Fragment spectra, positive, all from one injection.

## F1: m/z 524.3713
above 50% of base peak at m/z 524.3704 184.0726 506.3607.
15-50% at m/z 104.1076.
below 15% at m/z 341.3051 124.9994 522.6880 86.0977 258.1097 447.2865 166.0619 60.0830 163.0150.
Lipid: LPC 18:0 (C26H54NO7P, [M+H]+). tR 2.4 min.

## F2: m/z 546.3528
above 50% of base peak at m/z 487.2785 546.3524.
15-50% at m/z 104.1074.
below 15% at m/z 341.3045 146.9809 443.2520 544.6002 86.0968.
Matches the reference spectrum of LPC 18:0: C26H54NO7P, ion [M+Na]+. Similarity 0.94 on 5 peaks. tR 2.5 min.

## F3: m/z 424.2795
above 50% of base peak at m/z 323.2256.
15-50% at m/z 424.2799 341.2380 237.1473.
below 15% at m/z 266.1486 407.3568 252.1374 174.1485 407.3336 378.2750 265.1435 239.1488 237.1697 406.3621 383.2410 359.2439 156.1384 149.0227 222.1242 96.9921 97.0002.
Not annotated. tR 3.3 min.

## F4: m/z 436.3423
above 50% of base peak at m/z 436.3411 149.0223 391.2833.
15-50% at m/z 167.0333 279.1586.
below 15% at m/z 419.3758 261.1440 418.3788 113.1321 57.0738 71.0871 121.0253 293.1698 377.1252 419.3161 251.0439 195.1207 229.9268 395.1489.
Likely formula C26H42O4 ([M+NH4]+, ion C26H46NO4+). Estimated probability 0.94. tR 3.8 min.

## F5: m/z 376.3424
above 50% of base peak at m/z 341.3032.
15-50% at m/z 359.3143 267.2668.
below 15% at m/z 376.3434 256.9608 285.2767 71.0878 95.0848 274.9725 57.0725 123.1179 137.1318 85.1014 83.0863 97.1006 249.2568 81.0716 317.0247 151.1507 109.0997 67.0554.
Likely formula C21H42O4 ([M+NH4]+, ion C21H46NO4+). Estimated probability 1.00. tR 3.7 min.

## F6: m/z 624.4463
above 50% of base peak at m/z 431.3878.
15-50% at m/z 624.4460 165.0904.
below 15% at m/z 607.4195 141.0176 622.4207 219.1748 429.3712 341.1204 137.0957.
Likely formula C35H58O8 ([M+NH4]+, ion C35H62NO8+). Estimated probability 1.00. tR 3.2 min.
Candidates for C35H58O8 [M+NH4]+, with the chance of each: Cc1c(C)c2c(c(C)c1OC1OC(C(=O)O)C(O)C(O)C1O)CCC(C)(CCCC(C)CCCC(C)CCCC(C)C)O2 (in silico) (23%); none of these (77%)

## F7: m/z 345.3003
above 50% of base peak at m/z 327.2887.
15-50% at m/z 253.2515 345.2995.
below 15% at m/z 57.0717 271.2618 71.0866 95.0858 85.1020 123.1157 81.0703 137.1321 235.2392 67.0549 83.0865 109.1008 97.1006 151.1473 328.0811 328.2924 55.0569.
Ion formula C20H41O4+; adduct and structure open. Likely class: Glycerolipids. Estimated probability 1.00. tR 3.1 min.

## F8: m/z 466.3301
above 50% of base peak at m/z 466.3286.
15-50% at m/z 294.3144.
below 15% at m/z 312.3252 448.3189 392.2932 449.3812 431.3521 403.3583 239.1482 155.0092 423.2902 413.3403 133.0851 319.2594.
Likely formula C23H48NO6P ([M+H]+, ion C23H49NO6P+). Estimated probability 0.97. tR 2.9 min.

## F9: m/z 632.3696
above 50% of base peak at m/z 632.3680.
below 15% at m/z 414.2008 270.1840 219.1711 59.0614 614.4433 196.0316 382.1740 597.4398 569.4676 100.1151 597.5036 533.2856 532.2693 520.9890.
Not annotated. tR 3.1 min.

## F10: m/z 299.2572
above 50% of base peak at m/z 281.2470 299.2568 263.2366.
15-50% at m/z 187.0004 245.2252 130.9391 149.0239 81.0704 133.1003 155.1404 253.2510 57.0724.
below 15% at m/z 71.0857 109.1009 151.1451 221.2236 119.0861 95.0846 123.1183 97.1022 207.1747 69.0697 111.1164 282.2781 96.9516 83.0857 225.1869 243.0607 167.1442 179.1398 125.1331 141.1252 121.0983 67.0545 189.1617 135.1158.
Likely formula C18H34O3 ([M+H]+, ion C18H35O3+). Estimated probability 0.94. tR 2.9 min.
Candidates for C18H34O3 [M+H]+, with the chance of each: 10-Oxooctadecanoic acid, CCCCCCCCC(=O)CCCCCCCCC(=O)O (16%); FA 18:1+1O, CCCCCCCCC1OC1CCCCCCCC(=O)O (7%); 9-Oxooctadecanoic acid, CCCCCCCCCC(=O)CCCCCCCC(=O)O (4%); 8-oxo-octadecanoic acid, CCCCCCCCCCC(=O)CCCCCCC(=O)O (4%); none of these (69%)

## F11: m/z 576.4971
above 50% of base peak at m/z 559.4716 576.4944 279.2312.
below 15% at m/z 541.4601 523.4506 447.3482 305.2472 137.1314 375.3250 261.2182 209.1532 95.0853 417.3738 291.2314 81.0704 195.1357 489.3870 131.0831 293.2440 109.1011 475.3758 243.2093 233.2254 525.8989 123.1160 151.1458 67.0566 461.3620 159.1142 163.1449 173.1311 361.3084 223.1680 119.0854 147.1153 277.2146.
Likely formula C36H62O4 ([M+NH4]+, ion C36H66NO4+). Estimated probability 0.98. tR 4.0 min.

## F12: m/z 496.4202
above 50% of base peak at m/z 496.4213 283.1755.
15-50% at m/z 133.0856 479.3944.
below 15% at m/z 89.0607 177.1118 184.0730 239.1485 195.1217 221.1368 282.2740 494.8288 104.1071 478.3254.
Likely formula C26H54O7 ([M+NH4]+, ion C26H58NO7+). Estimated probability 0.99. tR 2.5 min.
Candidates for C26H54O7 [M+NH4]+, with the chance of each: 3,6,9,12,15,18-Hexaoxadotriacontan-1-ol, CCCCCCCCCCCCCCOCCOCCOCCOCCOCCOCCO (30%); CCCCCCCCCCCCC(C)OCCOCCOCCOCCOCCOCCO (in silico) (7%); none of these (63%)

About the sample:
Sample origin: Homo sapiens
Preparation in this study: Serum lipid extraction.
This injection: clinical group: secondary progressive multiple sclerosis; method: LC-QTOF positive mode; material: serum
Data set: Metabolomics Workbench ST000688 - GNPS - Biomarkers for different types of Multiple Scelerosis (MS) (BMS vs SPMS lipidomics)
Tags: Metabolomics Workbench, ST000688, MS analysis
